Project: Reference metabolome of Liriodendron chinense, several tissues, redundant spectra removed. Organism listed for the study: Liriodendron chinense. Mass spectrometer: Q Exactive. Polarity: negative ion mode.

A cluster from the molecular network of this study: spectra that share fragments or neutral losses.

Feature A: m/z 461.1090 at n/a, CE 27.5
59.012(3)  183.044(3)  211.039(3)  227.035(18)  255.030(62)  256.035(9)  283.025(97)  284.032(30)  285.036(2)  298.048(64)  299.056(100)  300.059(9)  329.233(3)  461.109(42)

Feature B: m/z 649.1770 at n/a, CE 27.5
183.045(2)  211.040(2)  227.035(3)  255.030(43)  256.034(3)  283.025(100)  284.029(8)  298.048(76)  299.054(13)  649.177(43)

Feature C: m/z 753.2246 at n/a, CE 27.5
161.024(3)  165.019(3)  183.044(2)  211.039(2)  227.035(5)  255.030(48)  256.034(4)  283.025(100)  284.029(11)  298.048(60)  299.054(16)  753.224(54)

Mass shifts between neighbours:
C = B +C4H8O3 (104.048)
C = A +C12H20O8 (292.116)

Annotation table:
C: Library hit: Catharticin; C34H42O19; [M-H]-; COc1cc(O)c2c(=O)c(OC3OC(COC4OC(C)C(O)C(OC5OC(C)C(O)C(O)C5O)C4O)C(O)C(O)C3O)c(-c3ccc(O)cc3)oc2c1. The spectrum does not separate it from Oxytroflavoside G (COc1cc(O)c2c(=O)c(OC3OC(COC4OC(C)C(O)C(O)C4O)C(O)C(O)C3OC3OC(C)C(O)C(O)C3O)c(-c3ccc(O)cc3)oc2c1).
B: C30H33O16-; most likely C30H34O16 as [M-H]-. No structure assigned. Confidence 0.99.
A: Main product ions: 299.056 C16H11O6-, 227.035 C13H7O4-. C22H21O11-; most likely C22H22O11 as [M-H]-. No structure assigned. Confidence 0.99.
